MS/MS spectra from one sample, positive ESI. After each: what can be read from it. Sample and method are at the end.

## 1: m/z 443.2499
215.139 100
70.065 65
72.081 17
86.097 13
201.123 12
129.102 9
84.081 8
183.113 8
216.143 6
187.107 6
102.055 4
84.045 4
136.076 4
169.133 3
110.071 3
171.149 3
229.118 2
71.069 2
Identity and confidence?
C20H35N4O7+; most likely C20H34N4O7 as [M+H]+. No structure assigned. tR 2.0 min.
Peak formulas, by exact mass: 70.065: C4H8N+ | 72.081: C4H10N+ | 84.045: C4H6NO+ | 84.081: C5H10N+ | 86.097: C5H12N+ | 102.055: C4H8NO2+ | 129.102: C6H13N2O+ | 183.113: C9H15N2O2+ | 187.107: C8H15N2O3+ | 201.123: C9H17N2O3+ | 215.139: C10H19N2O3+

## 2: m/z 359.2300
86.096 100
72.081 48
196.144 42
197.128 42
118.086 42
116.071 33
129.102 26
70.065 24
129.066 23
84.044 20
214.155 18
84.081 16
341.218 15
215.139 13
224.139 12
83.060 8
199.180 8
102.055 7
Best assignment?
C16H31N4O5+; most likely C16H30N4O5 as [M+H]+. No structure assigned. tR 1.4 min.
Possible structures for C16H30N4O5 [M+H]+ (probability): Gln-Leu-Val, CC(C)CC(NC(=O)C(N)CCC(N)=O)C(=O)NC(C(=O)O)C(C)C (12%) | Gln-Ile-Val, CCC(C)C(NC(=O)C(N)CCC(N)=O)C(=O)NC(C(=O)O)C(C)C (8%) | other (80%)
Peak formulas, by exact mass: 70.065: C4H8N+ | 72.081: C4H10N+ | 83.060: C4H7N2+ | 84.044: C4H6NO+ | 84.081: C5H10N+ | 86.096: C5H12N+ | 102.055: C4H8NO2+ | 116.071: C5H10NO2+ | 118.086: C5H12NO2+ | 129.066: C5H9N2O2+ | 129.102: C6H13N2O+ | 196.144: C10H18N3O+ | 197.128: C10H17N2O2+ | 199.180: C11H23N2O+ | 214.155: C10H20N3O2+ | 215.139: C10H19N2O3+ | 224.139: C11H18N3O2+ | 341.218: C16H29N4O4+ (loss of H2O)

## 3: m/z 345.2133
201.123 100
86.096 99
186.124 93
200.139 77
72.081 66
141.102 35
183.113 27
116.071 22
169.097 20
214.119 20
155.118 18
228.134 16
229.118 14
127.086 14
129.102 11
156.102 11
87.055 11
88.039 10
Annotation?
C15H29N4O5+; most likely C15H28N4O5 as [M+H]+. No structure assigned. tR 1.8 min.
Peak formulas, by exact mass: 72.081: C4H10N+ | 86.096: C5H12N+ | 87.055: C3H7N2O+ | 88.039: C3H6NO2+ | 116.071: C5H10NO2+ | 127.086: C6H11N2O+ | 129.102: C6H13N2O+ | 141.102: C7H13N2O+ | 155.118: C8H15N2O+ | 156.102: C8H14NO2+ | 169.097: C8H13N2O2+ | 183.113: C9H15N2O2+ | 186.124: C8H16N3O2+ | 200.139: C9H18N3O2+ | 201.123: C9H17N2O3+ | 214.119: C9H16N3O3+ | 228.134: C10H18N3O3+ | 229.118: C10H17N2O4+

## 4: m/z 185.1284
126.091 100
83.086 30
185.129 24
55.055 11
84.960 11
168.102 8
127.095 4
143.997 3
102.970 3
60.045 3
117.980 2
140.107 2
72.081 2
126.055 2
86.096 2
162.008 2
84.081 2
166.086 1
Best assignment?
Ion formula C9H17N2O2+; adduct and structure open. tR 1.4 min.
Peak formulas, by exact mass: 55.055: C4H7+ | 83.086: C6H11+ | 126.091: C7H12NO+ (loss of C2H5NO) | 168.102: C9H14NO2+ (loss of NH3) | 185.129: C9H17N2O2+ precursor

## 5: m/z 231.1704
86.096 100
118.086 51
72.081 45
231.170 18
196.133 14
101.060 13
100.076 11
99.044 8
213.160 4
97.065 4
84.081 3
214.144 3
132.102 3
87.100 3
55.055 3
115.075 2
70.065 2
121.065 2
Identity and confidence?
Ion formula C11H23N2O3+; adduct and structure open. Class: Carboxylic acids and derivatives. tR 1.2 min.
Peak formulas, by exact mass: 72.081: C4H10N+ | 86.096: C5H12N+ | 99.044: C5H7O2+ | 100.076: C5H10NO+ | 101.060: C5H9O2+ | 118.086: C5H12NO2+ | 196.133: C11H18NO2+ (loss of H2O + NH3) | 231.170: C11H23N2O3+ precursor

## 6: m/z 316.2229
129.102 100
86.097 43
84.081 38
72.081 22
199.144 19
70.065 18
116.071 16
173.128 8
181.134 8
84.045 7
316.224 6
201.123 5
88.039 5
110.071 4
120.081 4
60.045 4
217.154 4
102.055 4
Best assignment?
C15H30N3O4+; most likely C15H29N3O4 as [M+H]+. No structure assigned. tR 2.0 min.
Peak formulas, by exact mass: 60.045: C2H6NO+ | 70.065: C4H8N+ | 72.081: C4H10N+ | 84.045: C4H6NO+ | 84.081: C5H10N+ | 86.097: C5H12N+ | 88.039: C3H6NO2+ | 110.071: C5H8N3+ | 116.071: C5H10NO2+ | 120.081: C8H10N+ | 129.102: C6H13N2O+ | 173.128: C8H17N2O2+ | 181.134: C10H17N2O+ | 199.144: C10H19N2O2+ | 201.123: C9H17N2O3+ | 316.224: C15H30N3O4+ precursor

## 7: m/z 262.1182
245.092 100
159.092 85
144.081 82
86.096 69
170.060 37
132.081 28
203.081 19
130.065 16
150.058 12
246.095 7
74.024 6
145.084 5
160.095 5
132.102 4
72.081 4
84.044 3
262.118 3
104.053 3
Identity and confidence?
[M+H]+ of C13H15N3O3. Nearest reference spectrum Trp-gly, NC(Cc1c[nH]c2ccccc12)C(=O)NCC(=O)O; the fit is partial, so an isomer is as likely. (Carboxylic acids and derivatives). tR 1.0 min.
Peak formulas, by exact mass: 74.024: C2H4NO2+ | 130.065: C9H8N+ | 132.081: C9H10N+ | 144.081: C10H10N+ | 159.092: C10H11N2+ | 170.060: C11H8NO+ (loss of C2H8N2O2) | 203.081: C11H11N2O2+ (loss of C2H5NO) | 245.092: C13H13N2O3+ (loss of NH3) | 262.118: C13H16N3O3+ precursor

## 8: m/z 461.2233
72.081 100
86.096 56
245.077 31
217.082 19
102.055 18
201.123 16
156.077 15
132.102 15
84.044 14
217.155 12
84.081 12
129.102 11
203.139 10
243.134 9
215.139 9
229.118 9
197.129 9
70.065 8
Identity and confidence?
C19H33N4O9+; most likely C19H32N4O9 as [M+H]+. No structure assigned. tR 1.1 min.
Peak formulas, by exact mass: 70.065: C4H8N+ | 72.081: C4H10N+ | 84.044: C4H6NO+ | 84.081: C5H10N+ | 86.096: C5H12N+ | 102.055: C4H8NO2+ | 129.102: C6H13N2O+ | 132.102: C6H14NO2+ | 156.077: C6H10N3O2+ | 197.129: C10H17N2O2+ | 201.123: C9H17N2O3+ | 203.139: C9H19N2O3+ | 215.139: C10H19N2O3+ | 217.082: C8H13N2O5+ | 217.155: C10H21N2O3+ | 229.118: C10H17N2O4+ | 243.134: C11H19N2O4+ | 245.077: C9H13N2O6+

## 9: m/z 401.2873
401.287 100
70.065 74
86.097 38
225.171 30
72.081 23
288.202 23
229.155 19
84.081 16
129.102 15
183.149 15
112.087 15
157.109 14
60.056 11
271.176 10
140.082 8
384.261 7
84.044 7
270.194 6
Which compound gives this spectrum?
C18H37N6O4+; most likely C18H36N6O4 as [M+H]+. No structure assigned. Class: Polypeptides. tR 1.5 min.
Possible structures for C18H36N6O4 [M+H]+ (probability): Arg-Ile-Ile, CCC(C)C(NC(=O)C(NC(=O)C(N)CCCN=C(N)N)C(C)CC)C(=O)O (8%) | Arg-Ile-Leu, CCC(C)C(NC(=O)C(N)CCCN=C(N)N)C(=O)NC(CC(C)C)C(=O)O (4%) | Arg-Leu-Ile, CCC(C)C(NC(=O)C(CC(C)C)NC(=O)C(N)CCCN=C(N)N)C(=O)O (4%) | other (84%)
Peak formulas, by exact mass: 70.065: C4H8N+ | 72.081: C4H10N+ | 84.044: C4H6NO+ | 84.081: C5H10N+ | 86.097: C5H12N+ | 112.087: C5H10N3+ | 129.102: C6H13N2O+ | 140.082: C6H10N3O+ | 157.109: C6H13N4O+ | 183.149: C10H19N2O+ | 225.171: C11H21N4O+ | 229.155: C11H21N2O3+ | 271.176: C12H23N4O3+ | 288.202: C12H26N5O3+ | 384.261: C18H34N5O4+ (loss of NH3) | 401.287: C18H37N6O4+ precursor

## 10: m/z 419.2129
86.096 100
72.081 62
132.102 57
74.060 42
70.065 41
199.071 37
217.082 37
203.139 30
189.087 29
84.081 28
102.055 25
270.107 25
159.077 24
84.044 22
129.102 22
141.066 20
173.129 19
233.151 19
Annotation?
C17H31N4O8+; most likely C17H30N4O8 as [M+H]+. No structure assigned. Class: Polypeptides. tR 1.0 min.
Peak formulas, by exact mass: 70.065: C4H8N+ | 72.081: C4H10N+ | 74.060: C3H8NO+ | 84.044: C4H6NO+ | 84.081: C5H10N+ | 86.096: C5H12N+ | 102.055: C4H8NO2+ | 129.102: C6H13N2O+ | 132.102: C6H14NO2+ | 141.066: C6H9N2O2+ | 159.077: C6H11N2O3+ | 173.129: C8H17N2O2+ | 189.087: C7H13N2O4+ | 199.071: C8H11N2O4+ | 203.139: C9H19N2O3+ | 217.082: C8H13N2O5+ | 233.151: C10H21N2O4+ | 270.107: C11H16N3O5+

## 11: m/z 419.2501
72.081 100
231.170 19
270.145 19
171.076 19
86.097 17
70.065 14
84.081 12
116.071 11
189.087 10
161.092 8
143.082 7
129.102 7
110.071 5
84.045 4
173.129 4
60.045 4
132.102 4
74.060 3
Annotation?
C18H35N4O7+; most likely C18H34N4O7 as [M+H]+. No structure assigned. Class: Carboxylic acids and derivatives. tR 2.1 min.
Possible structures for C18H34N4O7 [M+H]+ (probability): CC(C)CC(NC(=O)C(NC(=O)C(NC(=O)C(N)CO)C(C)O)C(C)C)C(=O)O (22%) | CCC(C)C(NC(=O)C(NC(=O)C(NC(=O)C(N)CO)C(C)O)C(C)C)C(=O)O (in silico) (3%) | other (75%)
Peak formulas, by exact mass: 70.065: C4H8N+ | 72.081: C4H10N+ | 84.045: C4H6NO+ | 84.081: C5H10N+ | 86.097: C5H12N+ | 110.071: C5H8N3+ | 116.071: C5H10NO2+ | 129.102: C6H13N2O+ | 143.082: C6H11N2O2+ | 161.092: C6H13N2O3+ | 171.076: C7H11N2O3+ | 173.129: C8H17N2O2+ | 189.087: C7H13N2O4+ | 231.170: C11H23N2O3+ | 270.145: C12H20N3O4+

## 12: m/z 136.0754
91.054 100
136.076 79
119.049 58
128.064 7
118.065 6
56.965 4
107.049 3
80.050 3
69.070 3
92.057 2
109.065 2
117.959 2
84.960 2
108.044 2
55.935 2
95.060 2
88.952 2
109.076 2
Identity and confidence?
Ion formula C8H10NO+; adduct and structure open. tR 1.2 min.
Peak formulas, by exact mass: 91.054: C7H7+ (loss of CH3NO) | 118.065: C8H8N+ (loss of H2O) | 119.049: C8H7O+ (loss of NH3) | 136.076: C8H10NO+ precursor

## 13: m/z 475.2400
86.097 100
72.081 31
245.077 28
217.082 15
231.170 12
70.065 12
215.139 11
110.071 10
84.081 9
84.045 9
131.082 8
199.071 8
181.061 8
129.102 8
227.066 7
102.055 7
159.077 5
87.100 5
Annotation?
Ion formula C20H35N4O9+; adduct and structure open. Class: Polypeptides. tR 2.3 min.
Peak formulas, by exact mass: 70.065: C4H8N+ | 72.081: C4H10N+ | 84.045: C4H6NO+ | 84.081: C5H10N+ | 86.097: C5H12N+ | 102.055: C4H8NO2+ | 110.071: C5H8N3+ | 129.102: C6H13N2O+ | 131.082: C5H11N2O2+ | 159.077: C6H11N2O3+ | 181.061: C8H9N2O3+ | 199.071: C8H11N2O4+ | 215.139: C10H19N2O3+ | 217.082: C8H13N2O5+ | 227.066: C9H11N2O5+ | 231.170: C11H23N2O3+ | 245.077: C9H13N2O6+

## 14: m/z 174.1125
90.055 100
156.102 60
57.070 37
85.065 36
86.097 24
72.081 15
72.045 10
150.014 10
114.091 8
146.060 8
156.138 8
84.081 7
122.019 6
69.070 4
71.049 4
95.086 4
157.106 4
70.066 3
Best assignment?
C8H16NO3+; most likely C8H15NO3 as [M+H]+. No structure assigned. Class: Carboxylic acids and derivatives. tR 1.2 min.
Peak formulas, by exact mass: 57.070: C4H9+ | 69.070: C5H9+ | 72.045: C3H6NO+ | 72.081: C4H10N+ | 84.081: C5H10N+ (loss of C3H6O3) | 85.065: C5H9O+ (loss of C3H7NO2) | 86.097: C5H12N+ (loss of C3H4O3) | 90.055: C3H8NO2+ (loss of C5H8O) | 114.091: C6H12NO+ (loss of C2H4O2) | 156.102: C8H14NO2+ (loss of H2O)

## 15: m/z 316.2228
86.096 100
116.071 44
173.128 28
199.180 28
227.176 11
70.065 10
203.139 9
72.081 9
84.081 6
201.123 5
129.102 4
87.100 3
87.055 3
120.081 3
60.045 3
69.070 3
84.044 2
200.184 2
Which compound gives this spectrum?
C15H30N3O4+; most likely C15H29N3O4 as [M+H]+. No structure assigned. tR 1.4 min.
Peak formulas, by exact mass: 70.065: C4H8N+ | 72.081: C4H10N+ | 84.081: C5H10N+ | 86.096: C5H12N+ | 116.071: C5H10NO2+ | 129.102: C6H13N2O+ | 173.128: C8H17N2O2+ | 199.180: C11H23N2O+ | 201.123: C9H17N2O3+ | 203.139: C9H19N2O3+ | 227.176: C12H23N2O2+ (loss of C3H7NO2)

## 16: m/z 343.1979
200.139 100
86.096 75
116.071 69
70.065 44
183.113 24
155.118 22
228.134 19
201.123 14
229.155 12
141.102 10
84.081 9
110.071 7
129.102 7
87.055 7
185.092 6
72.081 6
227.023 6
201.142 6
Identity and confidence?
C15H27N4O5+; most likely C15H26N4O5 as [M+H]+. No structure assigned. Class: Carboxylic acids and derivatives. tR 1.3 min.
Possible structures for C15H26N4O5 [M+H]+ (probability): Asn-Ile-Pro, CCC(C)C(NC(=O)C(N)CC(N)=O)C(=O)N1CCCC1C(=O)O (12%) | Asn-Leu-Pro, CC(C)CC(NC(=O)C(N)CC(N)=O)C(=O)N1CCCC1C(=O)O (6%) | other (82%)
Peak formulas, by exact mass: 70.065: C4H8N+ | 72.081: C4H10N+ | 84.081: C5H10N+ | 86.096: C5H12N+ | 87.055: C3H7N2O+ | 110.071: C5H8N3+ | 116.071: C5H10NO2+ | 129.102: C6H13N2O+ | 141.102: C7H13N2O+ | 155.118: C8H15N2O+ | 183.113: C9H15N2O2+ | 185.092: C8H13N2O3+ | 200.139: C9H18N3O2+ | 201.123: C9H17N2O3+ | 228.134: C10H18N3O3+ | 229.155: C11H21N2O3+

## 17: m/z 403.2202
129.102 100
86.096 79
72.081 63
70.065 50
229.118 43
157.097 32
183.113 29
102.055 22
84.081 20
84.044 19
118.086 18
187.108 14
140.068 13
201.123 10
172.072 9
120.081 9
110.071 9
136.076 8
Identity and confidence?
C17H31N4O7+; most likely C17H30N4O7 as [M+H]+. No structure assigned. tR 1.6 min.
Peak formulas, by exact mass: 70.065: C4H8N+ | 72.081: C4H10N+ | 84.044: C4H6NO+ | 84.081: C5H10N+ | 86.096: C5H12N+ | 102.055: C4H8NO2+ | 110.071: C5H8N3+ | 118.086: C5H12NO2+ | 120.081: C8H10N+ | 129.102: C6H13N2O+ | 136.076: C8H10NO+ | 157.097: C7H13N2O2+ | 172.072: C6H10N3O3+ | 183.113: C9H15N2O2+ | 187.108: C8H15N2O3+ | 201.123: C9H17N2O3+ | 229.118: C10H17N2O4+

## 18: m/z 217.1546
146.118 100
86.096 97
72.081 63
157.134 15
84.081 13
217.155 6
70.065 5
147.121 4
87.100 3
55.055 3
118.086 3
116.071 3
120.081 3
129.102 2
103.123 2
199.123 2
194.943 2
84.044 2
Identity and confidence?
C10H21N2O3+; most likely C10H20N2O3 as [M+H]+. No structure assigned. Class: Carboxylic acids and derivatives. tR 1.8 min.
Peak formulas, by exact mass: 70.065: C4H8N+ | 72.081: C4H10N+ | 84.081: C5H10N+ | 86.096: C5H12N+ | 146.118: C7H16NO2+ (loss of C3H5NO) | 157.134: C8H17N2O+ (loss of C2H4O2) | 217.155: C10H21N2O3+ precursor

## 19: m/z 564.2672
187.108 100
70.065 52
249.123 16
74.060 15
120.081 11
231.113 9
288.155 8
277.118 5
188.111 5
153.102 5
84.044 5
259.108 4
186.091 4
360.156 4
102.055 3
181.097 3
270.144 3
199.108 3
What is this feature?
C26H38N5O9+; most likely C26H37N5O9 as [M+H]+. No structure assigned. Class: Polypeptides. tR 2.1 min.
Possible structures for C26H37N5O9 [M+H]+ (probability): CC(NC(=O)C1CCCN1C(=O)C(NC(=O)C(Cc1ccccc1)NC(=O)C(N)CCC(=O)O)C(C)O)C(=O)O (in silico) (20%) | other (80%)
Peak formulas, by exact mass: 70.065: C4H8N+ | 74.060: C3H8NO+ | 84.044: C4H6NO+ | 120.081: C8H10N+ | 153.102: C8H13N2O+ | 186.091: C12H12NO+ | 187.108: C8H15N2O3+ | 231.113: C13H15N2O2+ | 249.123: C13H17N2O3+ | 259.108: C14H15N2O3+ | 277.118: C14H17N2O4+ | 288.155: C12H22N3O5+

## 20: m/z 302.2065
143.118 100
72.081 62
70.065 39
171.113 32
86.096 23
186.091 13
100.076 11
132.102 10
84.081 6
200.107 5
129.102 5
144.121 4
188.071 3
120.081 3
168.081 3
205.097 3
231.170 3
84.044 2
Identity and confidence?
C14H28N3O4+; most likely C14H27N3O4 as [M+H]+. No structure assigned. tR 1.9 min.
Possible structures for C14H27N3O4 [M+H]+ (probability): Ala-Val-Ile, CCC(C)C(NC(=O)C(NC(=O)C(C)N)C(C)C)C(=O)O (17%) | Ala-Val-Leu, CC(C)CC(NC(=O)C(NC(=O)C(C)N)C(C)C)C(=O)O (12%) | other (71%)
Peak formulas, by exact mass: 70.065: C4H8N+ | 72.081: C4H10N+ | 84.081: C5H10N+ | 86.096: C5H12N+ | 100.076: C5H10NO+ | 129.102: C6H13N2O+ | 132.102: C6H14NO2+ | 143.118: C7H15N2O+ | 171.113: C8H15N2O2+

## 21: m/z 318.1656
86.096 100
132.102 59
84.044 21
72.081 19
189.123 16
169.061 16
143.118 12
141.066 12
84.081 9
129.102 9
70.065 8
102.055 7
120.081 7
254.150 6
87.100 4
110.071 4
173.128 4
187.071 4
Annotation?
C13H24N3O6+; most likely C13H23N3O6 as [M+H]+. No structure assigned. Class: Carboxylic acids and derivatives. tR 1.0 min.
Possible structures for C13H23N3O6 [M+H]+ (probability): Glu-Gly-Leu, CC(C)CC(NC(=O)CNC(=O)C(N)CCC(=O)O)C(=O)O (16%) | Glu-Gly-Ile, CCC(C)C(NC(=O)CNC(=O)C(N)CCC(=O)O)C(=O)O (8%) | other (76%)
Peak formulas, by exact mass: 70.065: C4H8N+ | 72.081: C4H10N+ | 84.044: C4H6NO+ | 84.081: C5H10N+ | 86.096: C5H12N+ | 102.055: C4H8NO2+ | 110.071: C5H8N3+ | 120.081: C8H10N+ | 129.102: C6H13N2O+ | 132.102: C6H14NO2+ | 141.066: C6H9N2O2+ | 143.118: C7H15N2O+ | 169.061: C7H9N2O3+ | 189.123: C8H17N2O3+ | 254.150: C12H20N3O3+ (loss of CH2O2 + H2O)

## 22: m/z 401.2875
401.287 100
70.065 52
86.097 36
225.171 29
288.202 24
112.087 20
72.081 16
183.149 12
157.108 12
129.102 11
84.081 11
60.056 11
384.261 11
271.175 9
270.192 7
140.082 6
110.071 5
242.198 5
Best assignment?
C18H37N6O4+; most likely C18H36N6O4 as [M+H]+. No structure assigned. Class: Polypeptides. tR 2.1 min.
Possible structures for C18H36N6O4 [M+H]+ (probability): Arg-Ile-Ile, CCC(C)C(NC(=O)C(NC(=O)C(N)CCCN=C(N)N)C(C)CC)C(=O)O (8%) | Arg-Ile-Leu, CCC(C)C(NC(=O)C(N)CCCN=C(N)N)C(=O)NC(CC(C)C)C(=O)O (4%) | Arg-Leu-Ile, CCC(C)C(NC(=O)C(CC(C)C)NC(=O)C(N)CCCN=C(N)N)C(=O)O (4%) | other (84%)
Peak formulas, by exact mass: 70.065: C4H8N+ | 72.081: C4H10N+ | 84.081: C5H10N+ | 86.097: C5H12N+ | 110.071: C5H8N3+ | 112.087: C5H10N3+ | 129.102: C6H13N2O+ | 140.082: C6H10N3O+ | 157.108: C6H13N4O+ | 183.149: C10H19N2O+ | 225.171: C11H21N4O+ | 242.198: C11H24N5O+ | 270.192: C12H24N5O2+ | 271.175: C12H23N4O3+ | 288.202: C12H26N5O3+ | 384.261: C18H34N5O4+ (loss of NH3) | 401.287: C18H37N6O4+ precursor

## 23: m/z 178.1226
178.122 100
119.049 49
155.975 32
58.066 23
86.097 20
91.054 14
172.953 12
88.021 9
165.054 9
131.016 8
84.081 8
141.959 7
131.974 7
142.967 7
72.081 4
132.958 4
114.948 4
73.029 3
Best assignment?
Ion formula C11H16NO+; adduct and structure open. tR 1.8 min.
Possible structures for C11H16NO [M]+ (probability): trimethyl(phenacyl)azanium, C[N+](C)(C)CC(=O)c1ccccc1 (36%) | other (64%)
Peak formulas, by exact mass: 58.066: C3H8N+ | 72.081: C4H10N+ | 84.081: C5H10N+ (loss of C6H6O) | 86.097: C5H12N+ (loss of C6H4O) | 91.054: C7H7+ (loss of C4H9NO) | 119.049: C8H7O+ (loss of C3H9N) | 178.122: C11H16NO+ precursor

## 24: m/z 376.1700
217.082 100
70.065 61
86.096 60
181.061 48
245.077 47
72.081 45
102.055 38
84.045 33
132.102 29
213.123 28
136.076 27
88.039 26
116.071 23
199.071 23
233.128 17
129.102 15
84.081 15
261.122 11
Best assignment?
C15H26N3O8+; most likely C15H25N3O8 as [M+H]+. No structure assigned. tR 0.9 min.
Possible structures for C15H25N3O8 [M+H]+ (probability): Asp-Glu-Ile, CCC(C)C(NC(=O)C(CCC(=O)O)NC(=O)C(N)CC(=O)O)C(=O)O (9%) | Asp-Glu-Leu, CC(C)CC(NC(=O)C(CCC(=O)O)NC(=O)C(N)CC(=O)O)C(=O)O (8%) | other (83%)
Peak formulas, by exact mass: 70.065: C4H8N+ | 72.081: C4H10N+ | 84.045: C4H6NO+ | 84.081: C5H10N+ | 86.096: C5H12N+ | 88.039: C3H6NO2+ | 102.055: C4H8NO2+ | 116.071: C5H10NO2+ | 129.102: C6H13N2O+ | 132.102: C6H14NO2+ | 136.076: C8H10NO+ | 181.061: C8H9N2O3+ | 199.071: C8H11N2O4+ | 213.123: C10H17N2O3+ | 217.082: C8H13N2O5+ | 233.128: C13H17N2O2+ | 245.077: C9H13N2O6+ | 261.122: C14H17N2O3+

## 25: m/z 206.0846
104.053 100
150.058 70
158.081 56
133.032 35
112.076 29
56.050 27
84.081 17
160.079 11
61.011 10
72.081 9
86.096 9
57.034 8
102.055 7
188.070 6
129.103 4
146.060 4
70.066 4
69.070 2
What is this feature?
[M+H]+ of C8H15NO3S; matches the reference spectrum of CCC(=O)NC(CCSC)C(=O)O. tR 1.6 min.
Peak formulas, by exact mass: 56.050: C3H6N+ | 57.034: C3H5O+ | 61.011: C2H5S+ | 102.055: C4H8NO2+ | 104.053: C4H10NS+ | 112.076: C6H10NO+ (loss of C2H6O2S) | 133.032: C5H9O2S+ (*C(CCSC)C(=O)O) | 150.058: C5H12NO2S+ (*NC(CCSC)C(=O)O) | 158.081: C7H12NO3+ (loss of CH4S) | 160.079: C7H14NOS+ (loss of CH2O2)

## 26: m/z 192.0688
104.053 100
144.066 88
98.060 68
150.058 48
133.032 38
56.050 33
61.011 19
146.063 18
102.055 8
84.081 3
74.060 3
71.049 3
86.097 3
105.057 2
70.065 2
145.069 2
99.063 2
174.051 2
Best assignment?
Putatively N-acetyl-dl-methionine (C7H13NO3S, [M+H]+): CSCCC(NC(C)=O)C(=O)O The isomer CCCC(=O)NC(CS)C(=O)O fits about as well. Compound class: Carboxylic acids and derivatives. tR 0.9 min.
Peak formulas, by exact mass: 56.050: C3H6N+ | 61.011: C2H5S+ | 98.060: C5H8NO+ (loss of C2H6O2S) | 102.055: C4H8NO2+ (loss of C3H6OS) | 104.053: C4H10NS+ (loss of C3H4O3) | 133.032: C5H9O2S+ (loss of C2H5NO) | 144.066: C6H10NO3+ (loss of CH4S) | 146.063: C6H12NOS+ (loss of CH2O2) | 150.058: C5H12NO2S+ (loss of C2H2O)

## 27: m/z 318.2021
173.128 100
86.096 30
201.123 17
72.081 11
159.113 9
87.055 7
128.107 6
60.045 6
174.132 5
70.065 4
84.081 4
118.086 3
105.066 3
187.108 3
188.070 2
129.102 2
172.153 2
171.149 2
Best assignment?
C14H28N3O5+; most likely C14H27N3O5 as [M+H]+. No structure assigned. Class: Carboxylic acids and derivatives. tR 1.6 min.
Possible structures for C14H27N3O5 [M+H]+ (probability): Ser-Ile-Val, CCC(C)C(NC(=O)C(N)CO)C(=O)NC(C(=O)O)C(C)C (35%) | Ser-Leu-Val, CC(C)CC(NC(=O)C(N)CO)C(=O)NC(C(=O)O)C(C)C (11%) | other (54%)
Peak formulas, by exact mass: 60.045: C2H6NO+ | 72.081: C4H10N+ | 86.096: C5H12N+ | 87.055: C3H7N2O+ | 128.107: C7H14NO+ | 159.113: C7H15N2O2+ | 173.128: C8H17N2O2+ | 201.123: C9H17N2O3+

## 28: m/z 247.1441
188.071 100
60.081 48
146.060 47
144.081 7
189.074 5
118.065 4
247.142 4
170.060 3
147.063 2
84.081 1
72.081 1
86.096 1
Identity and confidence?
Putatively Hypaphorine (C14H18N2O2, [M+H]+): C[N+](C)(C)C(Cc1c[nH]c2ccccc12)C(=O)[O-]. Belongs to Organic acids and derivatives > Carboxylic acids and derivatives. tR 1.2 min.
Peak formulas, by exact mass: 60.081: C3H10N+ protonated trimethylamine | 118.065: C8H8N+ (*c1c[nH]c2ccccc12) | 144.081: C10H10N+ | 146.060: C9H8NO+ | 170.060: C11H8NO+ (loss of C3H11NO) | 188.071: C11H10NO2+ (loss of C3H9N) | 247.142: C14H19N2O2+ precursor

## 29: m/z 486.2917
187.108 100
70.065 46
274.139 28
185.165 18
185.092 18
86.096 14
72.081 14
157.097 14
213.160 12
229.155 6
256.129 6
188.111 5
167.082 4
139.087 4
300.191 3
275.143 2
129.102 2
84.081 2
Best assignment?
C22H40N5O7+; most likely C22H39N5O7 as [M+H]+. No structure assigned. Class: Polypeptides. tR 1.7 min.
Possible structures for C22H39N5O7 [M+H]+ (probability): CC(C)CC(NC(=O)C(N)C(C)C)C(=O)NC(CO)C(=O)N1CCCC1C(=O)NC(C)C(=O)O (11%) | CCC(C)C(NC(=O)C(N)C(C)C)C(=O)NC(CO)C(=O)N1CCCC1C(=O)NC(C)C(=O)O (in silico) (3%) | other (86%)
Peak formulas, by exact mass: 70.065: C4H8N+ | 72.081: C4H10N+ | 86.096: C5H12N+ | 139.087: C7H11N2O+ | 157.097: C7H13N2O2+ | 167.082: C8H11N2O2+ | 185.092: C8H13N2O3+ | 185.165: C10H21N2O+ | 187.108: C8H15N2O3+ | 213.160: C11H21N2O2+ | 229.155: C11H21N2O3+ | 256.129: C11H18N3O4+ | 274.139: C11H20N3O5+

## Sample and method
Organism or sample type: Homo sapiens
MS platform: Q Exactive
Study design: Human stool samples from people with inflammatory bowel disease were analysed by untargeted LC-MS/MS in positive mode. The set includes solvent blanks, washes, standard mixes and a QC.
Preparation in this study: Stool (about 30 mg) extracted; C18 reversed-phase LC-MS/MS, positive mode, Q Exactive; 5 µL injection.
Run details: method: C18 reversed-phase, positive mode, Q Exactive; clinical group: inflammatory bowel disease; material: feces
Study: SEED - Hyperbaric
MassIVE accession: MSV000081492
